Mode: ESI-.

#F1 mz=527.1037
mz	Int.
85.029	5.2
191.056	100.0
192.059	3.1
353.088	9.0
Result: Likely formula C22H24O15 ([M-H]-, ion C22H23O15-). Collision energy 27.5.
Peak formulas, by exact mass: 353.088 C16H17O9- (loss of C6H6O6); 191.056 C7H11O6-; 85.029 C4H5O2-

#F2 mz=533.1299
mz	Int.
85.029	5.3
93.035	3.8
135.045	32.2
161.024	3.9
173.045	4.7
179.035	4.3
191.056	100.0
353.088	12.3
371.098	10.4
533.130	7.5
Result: Likely formula C25H26O13 ([M-H]-, ion C25H25O13-). Collision energy 27.5.
Peak formulas, by exact mass: 533.130 C25H25O13- (precursor); 371.098 C16H19O10- (loss of C9H6O3); 353.088 C16H17O9- (loss of C9H8O4); 191.056 C7H11O6-; 179.035 C9H7O4-; 173.045 C7H9O5-; 135.045 C8H7O2-; 85.029 C4H5O2-

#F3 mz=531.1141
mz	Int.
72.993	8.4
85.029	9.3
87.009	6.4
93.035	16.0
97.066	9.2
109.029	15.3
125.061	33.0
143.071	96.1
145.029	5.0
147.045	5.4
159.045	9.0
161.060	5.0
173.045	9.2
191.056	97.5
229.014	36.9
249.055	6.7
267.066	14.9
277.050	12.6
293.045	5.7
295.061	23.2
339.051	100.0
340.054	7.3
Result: Composition C25H23O13-; not identified further. Collision energy 27.5.
Peak formulas, by exact mass: 339.051 C18H11O7- (loss of C7H12O6); 295.061 C17H11O5-; 277.050 C17H9O4-; 267.066 C16H11O4-; 191.056 C7H11O6-; 173.045 C7H9O5-; 161.060 C10H9O2-; 159.045 C10H7O2-; 147.045 C9H7O2-; 145.029 C9H5O2-; 143.071 C7H11O3-; 125.061 C7H9O2-; 109.029 C6H5O2-; 97.066 C6H9O-; 93.035 C6H5O-; 87.009 C3H3O3-; 85.029 C4H5O2-; 72.993 C2HO3-

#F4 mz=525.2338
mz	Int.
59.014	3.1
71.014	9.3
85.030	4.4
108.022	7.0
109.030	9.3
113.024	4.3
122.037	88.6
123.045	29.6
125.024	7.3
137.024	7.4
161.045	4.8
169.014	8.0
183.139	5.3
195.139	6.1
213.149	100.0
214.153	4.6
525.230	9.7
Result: Best ion formula, uncertain: C26H37O11-. Collision energy 27.5.
Peak formulas, by exact mass: 525.230 C26H37O11- (precursor); 213.149 C12H21O3-; 195.139 C12H19O2-; 183.139 C11H19O2-; 169.014 C7H5O5-; 161.045 C6H9O5-; 137.024 C7H5O3-; 125.024 C6H5O3-; 123.045 C7H7O2-; 122.037 C7H6O2-•; 113.024 C5H5O3-; 109.030 C6H5O2-; 85.030 C4H5O2-; 71.014 C3H3O2-

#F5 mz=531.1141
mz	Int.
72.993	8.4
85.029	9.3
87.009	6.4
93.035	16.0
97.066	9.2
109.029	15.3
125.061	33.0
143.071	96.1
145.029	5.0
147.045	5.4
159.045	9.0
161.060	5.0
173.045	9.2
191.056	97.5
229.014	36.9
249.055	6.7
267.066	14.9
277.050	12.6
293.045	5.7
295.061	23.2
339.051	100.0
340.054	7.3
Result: Composition C25H23O13-; not identified further. Collision energy 27.5.
Peak formulas, by exact mass: 339.051 C18H11O7- (loss of C7H12O6); 295.061 C17H11O5-; 277.050 C17H9O4-; 267.066 C16H11O4-; 191.056 C7H11O6-; 173.045 C7H9O5-; 161.060 C10H9O2-; 159.045 C10H7O2-; 147.045 C9H7O2-; 145.029 C9H5O2-; 143.071 C7H11O3-; 125.061 C7H9O2-; 109.029 C6H5O2-; 97.066 C6H9O-; 93.035 C6H5O-; 87.009 C3H3O3-; 85.029 C4H5O2-; 72.993 C2HO3-

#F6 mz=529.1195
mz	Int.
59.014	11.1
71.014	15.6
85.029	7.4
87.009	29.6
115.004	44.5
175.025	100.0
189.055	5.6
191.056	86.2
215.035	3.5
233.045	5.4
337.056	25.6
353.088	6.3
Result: Composition C22H25O15-; not identified further. Collision energy 27.5.
Peak formulas, by exact mass: 353.088 C16H17O9- (loss of C6H8O6); 337.056 C15H13O9- (loss of C7H12O6); 233.045 C12H9O5-; 191.056 C7H11O6-; 189.055 C11H9O3-; 175.025 C6H7O6-; 115.004 C4H3O4-; 87.009 C3H3O3-; 85.029 C4H5O2-; 71.014 C3H3O2-; 59.014 C2H3O2-

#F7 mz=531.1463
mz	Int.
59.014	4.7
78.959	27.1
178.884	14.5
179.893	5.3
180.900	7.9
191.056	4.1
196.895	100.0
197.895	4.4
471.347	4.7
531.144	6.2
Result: Unknown. Collision energy 27.5.

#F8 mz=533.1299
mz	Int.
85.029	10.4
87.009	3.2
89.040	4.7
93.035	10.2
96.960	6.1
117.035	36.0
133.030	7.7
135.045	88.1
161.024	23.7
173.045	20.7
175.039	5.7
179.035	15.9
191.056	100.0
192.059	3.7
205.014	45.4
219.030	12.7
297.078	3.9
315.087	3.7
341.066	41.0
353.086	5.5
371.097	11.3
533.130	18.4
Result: Formula only (level 4): ion C25H25O13-; adduct uncertain. Collision energy 27.5.
Peak formulas, by exact mass: 533.130 C25H25O13- (precursor); 341.066 C18H13O7- (loss of C7H12O6); 219.030 C11H7O5-; 191.056 C7H11O6-; 179.035 C9H7O4-; 173.045 C7H9O5-; 161.024 C9H5O3-; 135.045 C8H7O2-; 133.030 C8H5O2-; 117.035 C8H5O-; 93.035 C6H5O-; 89.040 C7H5-; 85.029 C4H5O2-

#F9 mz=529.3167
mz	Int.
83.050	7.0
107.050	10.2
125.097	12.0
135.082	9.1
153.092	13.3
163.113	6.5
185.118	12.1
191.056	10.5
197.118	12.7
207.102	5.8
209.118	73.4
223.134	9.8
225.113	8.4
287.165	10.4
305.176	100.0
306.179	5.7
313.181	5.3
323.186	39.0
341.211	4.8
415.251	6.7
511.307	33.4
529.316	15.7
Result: Likely formula C31H46O7 ([M-H]-, ion C31H45O7-). Collision energy 27.5.
Peak formulas, by exact mass: 529.316 C31H45O7- (precursor); 511.307 C31H43O6- (loss of H2O); 415.251 C25H35O5- (loss of C6H10O2); 323.186 C18H27O5-; 313.181 C20H25O3-; 305.176 C18H25O4-; 287.165 C18H23O3-; 225.113 C12H17O4-; 223.134 C13H19O3-; 209.118 C12H17O3-; 207.102 C12H15O3-; 197.118 C11H17O3-; 191.056 C7H11O6-; 185.118 C10H17O3-; 163.113 C11H15O-; 153.092 C9H13O2-; 135.082 C9H11O-; 125.097 C8H13O-; 107.050 C7H7O-; 83.050 C5H7O-

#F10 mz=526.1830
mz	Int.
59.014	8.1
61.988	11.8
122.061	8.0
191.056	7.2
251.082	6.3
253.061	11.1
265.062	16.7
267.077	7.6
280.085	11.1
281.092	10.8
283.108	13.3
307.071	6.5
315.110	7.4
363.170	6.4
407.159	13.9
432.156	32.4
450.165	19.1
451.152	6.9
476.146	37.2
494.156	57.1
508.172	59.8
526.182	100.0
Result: Composition C26H28N3O9-; not identified further. Collision energy 27.5.
Peak formulas, by exact mass: 526.182 C26H28N3O9- (precursor); 508.172 C26H26N3O8- (loss of H2O); 494.156 C25H24N3O8- (loss of CH4O); 476.146 C25H22N3O7- (loss of CH6O2); 451.152 C24H23N2O7- (loss of C2H5NO2); 432.156 C24H22N3O5- (loss of C2H6O4); 407.159 C20H25NO8-•; 315.110 C14H19O8-; 307.071 C14H13NO7-•; 283.108 C13H17NO6-•; 281.092 C13H15NO6-•; 265.062 C15H9N2O3-; 191.056 C7H11O6-; 122.061 C7H8NO-; 59.014 C2H3O2-

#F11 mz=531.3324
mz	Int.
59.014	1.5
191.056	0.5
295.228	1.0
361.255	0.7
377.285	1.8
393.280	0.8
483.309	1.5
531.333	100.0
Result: Composition C31H47O7-; not identified further. Collision energy 27.5.
Peak formulas, by exact mass: 531.333 C31H47O7- (precursor); 393.280 C27H37O2- (loss of C4H10O5); 377.285 C27H37O- (loss of C4H10O6); 295.228 C18H31O3-; 191.056 C7H11O6-; 59.014 C2H3O2-

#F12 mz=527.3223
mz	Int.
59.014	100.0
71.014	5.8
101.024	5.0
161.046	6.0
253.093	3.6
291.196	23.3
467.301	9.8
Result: Level 3: related to the [M+HCOO]- ion of a known compound, CC1(O)CC23CCC4C(C)(C)C(OC5OC(CO)C(O)C(O)C5O)CCC4(C)C2CCC1C3, with +CH2 (+14.0157 Da). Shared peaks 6, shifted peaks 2. Formula C27H46O7, [M+HCOO]-. Most simply one more CH2 (methylated form or homolog), position undetermined. Treat the relationship as a lead only. Collision energy 27.5.
Peak formulas, by exact mass: 467.301 C26H43O7- (loss of C2H4O2); 161.046 C6H9O5-; 101.024 C4H5O3-; 71.014 C3H3O2-; 59.014 C2H3O2-

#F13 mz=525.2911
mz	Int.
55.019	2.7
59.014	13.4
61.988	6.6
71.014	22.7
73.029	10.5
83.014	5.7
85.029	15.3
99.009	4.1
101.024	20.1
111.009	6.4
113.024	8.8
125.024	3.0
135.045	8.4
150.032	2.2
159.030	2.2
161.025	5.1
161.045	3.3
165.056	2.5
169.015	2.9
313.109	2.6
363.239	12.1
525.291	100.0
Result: Composition C24H45O12-; not identified further. Collision energy 27.5.
Peak formulas, by exact mass: 525.291 C24H45O12- (precursor); 363.239 C18H35O7- (loss of C6H10O5); 169.015 C7H5O5-; 165.056 C9H9O3-; 161.045 C6H9O5-; 161.025 C9H5O3-; 159.030 C6H7O5-; 135.045 C8H7O2-; 125.024 C6H5O3-; 113.024 C5H5O3-; 111.009 C5H3O3-; 101.024 C4H5O3-; 99.009 C4H3O3-; 85.029 C4H5O2-; 83.014 C4H3O2-; 73.029 C3H5O2-; 71.014 C3H3O2-; 59.014 C2H3O2-; 55.019 C3H3O-

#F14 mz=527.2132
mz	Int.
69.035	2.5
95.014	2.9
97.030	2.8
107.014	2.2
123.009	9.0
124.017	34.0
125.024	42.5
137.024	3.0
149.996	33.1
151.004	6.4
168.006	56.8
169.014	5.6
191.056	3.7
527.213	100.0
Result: Likely formula C25H36O12 ([M-H]-, ion C25H35O12-). Collision energy 27.5.
Peak formulas, by exact mass: 527.213 C25H35O12- (precursor); 191.056 C7H11O6-; 169.014 C7H5O5-; 168.006 C7H4O5-•; 137.024 C7H5O3-; 125.024 C6H5O3-; 124.017 C6H4O3-•; 97.030 C5H5O2-; 95.014 C5H3O2-; 69.035 C4H5O-

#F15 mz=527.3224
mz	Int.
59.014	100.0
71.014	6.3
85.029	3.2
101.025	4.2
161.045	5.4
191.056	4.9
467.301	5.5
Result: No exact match. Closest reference: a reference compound, CC1(O)CC23CCC4C(C)(C)C(OC5OC(CO)C(O)C(O)C5O)CCC4(C)C2CCC1C3 ([M+HCOO]- 513.3069), shifted by +14.0157 (+CH2). (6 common, 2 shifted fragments) So [M+HCOO]- of C27H46O7. Probably one more CH2 (methylated form or homolog); the site is not known. Collision energy 27.5.
Peak formulas, by exact mass: 467.301 C26H43O7- (loss of C2H4O2); 161.045 C6H9O5-; 101.025 C4H5O3-; 85.029 C4H5O2-; 71.014 C3H3O2-; 59.014 C2H3O2-

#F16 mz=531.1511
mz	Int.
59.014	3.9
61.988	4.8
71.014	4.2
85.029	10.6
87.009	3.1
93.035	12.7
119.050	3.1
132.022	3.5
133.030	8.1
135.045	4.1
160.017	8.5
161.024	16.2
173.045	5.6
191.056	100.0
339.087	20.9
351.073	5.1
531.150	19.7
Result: Composition C26H27O12-; not identified further. Likely class: Organooxygen compounds. Collision energy 27.5.
Peak formulas, by exact mass: 531.150 C26H27O12- (precursor); 351.073 C16H15O9- (loss of C10H12O3); 339.087 C19H15O6- (loss of C7H12O6); 191.056 C7H11O6-; 173.045 C7H9O5-; 161.024 C9H5O3-; 135.045 C8H7O2-; 133.030 C8H5O2-; 93.035 C6H5O-; 85.029 C4H5O2-; 71.014 C3H3O2-

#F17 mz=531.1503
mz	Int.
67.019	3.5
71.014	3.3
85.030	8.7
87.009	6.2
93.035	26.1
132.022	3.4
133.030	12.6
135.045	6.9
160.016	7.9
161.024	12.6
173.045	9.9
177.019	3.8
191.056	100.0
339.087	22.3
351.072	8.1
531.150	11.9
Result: Composition C26H27O12-; not identified further. Collision energy 27.5.
Peak formulas, by exact mass: 531.150 C26H27O12- (precursor); 351.072 C16H15O9- (loss of C10H12O3); 339.087 C19H15O6- (loss of C7H12O6); 191.056 C7H11O6-; 173.045 C7H9O5-; 161.024 C9H5O3-; 135.045 C8H7O2-; 133.030 C8H5O2-; 93.035 C6H5O-; 87.009 C3H3O3-; 85.030 C4H5O2-

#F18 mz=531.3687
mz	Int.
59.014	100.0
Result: Composition C32H51O6-; not identified further. Collision energy 27.5.
Peak formulas, by exact mass: 59.014 C2H3O2-

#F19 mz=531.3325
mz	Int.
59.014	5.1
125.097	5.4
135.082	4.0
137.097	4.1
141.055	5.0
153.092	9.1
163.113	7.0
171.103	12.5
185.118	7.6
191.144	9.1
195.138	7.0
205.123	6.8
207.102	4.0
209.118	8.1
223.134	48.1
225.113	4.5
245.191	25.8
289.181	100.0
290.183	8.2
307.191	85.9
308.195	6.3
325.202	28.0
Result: Likely formula C31H48O7 ([M-H]-, ion C31H47O7-). Collision energy 27.5.
Peak formulas, by exact mass: 325.202 C18H29O5-; 307.191 C18H27O4-; 289.181 C18H25O3-; 245.191 C17H25O-; 225.113 C12H17O4-; 223.134 C13H19O3-; 209.118 C12H17O3-; 205.123 C13H17O2-; 191.144 C13H19O-; 185.118 C10H17O3-; 171.103 C9H15O3-; 163.113 C11H15O-; 153.092 C9H13O2-; 141.055 C7H9O3-; 137.097 C9H13O-; 135.082 C9H11O-; 125.097 C8H13O-; 59.014 C2H3O2-

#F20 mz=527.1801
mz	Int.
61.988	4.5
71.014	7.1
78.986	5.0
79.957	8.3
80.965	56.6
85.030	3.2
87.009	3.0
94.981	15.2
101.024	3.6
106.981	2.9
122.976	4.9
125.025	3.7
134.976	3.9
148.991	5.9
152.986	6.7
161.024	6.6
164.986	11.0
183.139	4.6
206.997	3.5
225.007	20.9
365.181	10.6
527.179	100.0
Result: Likely formula C21H36O13S ([M-H]-, ion C21H35O13S-). Collision energy 27.5.
Peak formulas, by exact mass: 527.179 C21H35O13S- (precursor); 225.007 C6H9O7S-; 206.997 C6H7O6S-; 183.139 C11H19O2-; 164.986 C4H5O5S-; 161.024 C9H5O3-; 152.986 C3H5O5S-; 148.991 C4H5O4S-; 134.976 C3H3O4S-; 125.025 C6H5O3-; 122.976 C2H3O4S-; 106.981 C2H3O3S-; 101.024 C4H5O3-; 94.981 CH3O3S-; 87.009 C3H3O3-; 85.030 C4H5O2-; 80.965 HO3S-; 78.986 CH3O2S-; 71.014 C3H3O2-

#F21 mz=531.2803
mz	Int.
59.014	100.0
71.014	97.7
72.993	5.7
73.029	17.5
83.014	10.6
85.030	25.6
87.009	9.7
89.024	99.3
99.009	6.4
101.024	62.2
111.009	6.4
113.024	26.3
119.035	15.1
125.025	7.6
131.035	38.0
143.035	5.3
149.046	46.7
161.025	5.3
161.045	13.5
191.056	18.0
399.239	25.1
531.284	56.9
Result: Composition C26H43O11-; not identified further. Likely class: Prenol lipids. Collision energy 27.5.
Peak formulas, by exact mass: 531.284 C26H43O11- (precursor); 399.239 C21H35O7- (loss of C5H8O4); 191.056 C7H11O6-; 161.045 C6H9O5-; 161.025 C9H5O3-; 149.046 C5H9O5-; 143.035 C6H7O4-; 131.035 C5H7O4-; 125.025 C6H5O3-; 119.035 C4H7O4-; 113.024 C5H5O3-; 111.009 C5H3O3-; 101.024 C4H5O3-; 99.009 C4H3O3-; 89.024 C3H5O3-; 87.009 C3H3O3-; 85.030 C4H5O2-; 83.014 C4H3O2-; 73.029 C3H5O2-; 72.993 C2HO3-; 71.014 C3H3O2-; 59.014 C2H3O2-

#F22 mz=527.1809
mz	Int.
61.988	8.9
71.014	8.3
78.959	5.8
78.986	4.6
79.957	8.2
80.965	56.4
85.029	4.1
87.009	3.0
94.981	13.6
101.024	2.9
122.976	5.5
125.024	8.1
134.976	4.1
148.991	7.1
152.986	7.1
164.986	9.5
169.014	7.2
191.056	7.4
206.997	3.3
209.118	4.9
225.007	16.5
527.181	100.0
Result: Composition C21H35O13S-; not identified further. Collision energy 27.5.
Peak formulas, by exact mass: 527.181 C21H35O13S- (precursor); 225.007 C6H9O7S-; 209.118 C12H17O3-; 206.997 C6H7O6S-; 191.056 C7H11O6-; 169.014 C7H5O5-; 164.986 C4H5O5S-; 152.986 C3H5O5S-; 148.991 C4H5O4S-; 134.976 C3H3O4S-; 125.024 C6H5O3-; 122.976 C2H3O4S-; 101.024 C4H5O3-; 94.981 CH3O3S-; 87.009 C3H3O3-; 85.029 C4H5O2-; 80.965 HO3S-; 78.986 CH3O2S-; 71.014 C3H3O2-

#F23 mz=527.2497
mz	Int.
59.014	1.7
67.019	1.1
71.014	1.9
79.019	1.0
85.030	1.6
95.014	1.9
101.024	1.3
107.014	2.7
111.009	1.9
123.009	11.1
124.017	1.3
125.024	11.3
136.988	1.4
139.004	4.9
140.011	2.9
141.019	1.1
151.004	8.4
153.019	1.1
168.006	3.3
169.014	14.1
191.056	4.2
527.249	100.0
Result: Likely formula C26H40O11 ([M-H]-, ion C26H39O11-). Collision energy 27.5.
Peak formulas, by exact mass: 527.249 C26H39O11- (precursor); 191.056 C7H11O6-; 169.014 C7H5O5-; 168.006 C7H4O5-•; 153.019 C7H5O4-; 141.019 C6H5O4-; 140.011 C6H4O4-•; 125.024 C6H5O3-; 111.009 C5H3O3-; 101.024 C4H5O3-; 95.014 C5H3O2-; 85.030 C4H5O2-; 79.019 C5H3O-; 71.014 C3H3O2-; 67.019 C4H3O-; 59.014 C2H3O2-

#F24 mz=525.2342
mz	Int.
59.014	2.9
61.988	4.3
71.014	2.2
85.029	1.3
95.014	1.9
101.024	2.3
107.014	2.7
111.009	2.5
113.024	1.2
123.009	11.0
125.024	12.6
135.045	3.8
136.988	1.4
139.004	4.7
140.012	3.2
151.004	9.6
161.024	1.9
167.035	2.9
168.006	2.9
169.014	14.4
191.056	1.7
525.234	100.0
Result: Composition C26H37O11-; not identified further. Collision energy 27.5.
Peak formulas, by exact mass: 525.234 C26H37O11- (precursor); 191.056 C7H11O6-; 169.014 C7H5O5-; 168.006 C7H4O5-•; 167.035 C8H7O4-; 161.024 C9H5O3-; 140.012 C6H4O4-•; 135.045 C8H7O2-; 125.024 C6H5O3-; 113.024 C5H5O3-; 111.009 C5H3O3-; 101.024 C4H5O3-; 95.014 C5H3O2-; 85.029 C4H5O2-; 71.014 C3H3O2-; 59.014 C2H3O2-

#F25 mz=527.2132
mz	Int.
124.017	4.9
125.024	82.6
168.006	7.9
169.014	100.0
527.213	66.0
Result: Likely formula C25H36O12 ([M-H]-, ion C25H35O12-). Collision energy 27.5.
Peak formulas, by exact mass: 527.213 C25H35O12- (precursor); 169.014 C7H5O5-; 125.024 C6H5O3-

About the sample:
Source given for the study: Nyssa sinensis
Mass spectrometer: Q Exactive
Project: Reference metabolome of Nyssa sinensis, several tissues, redundant spectra removed
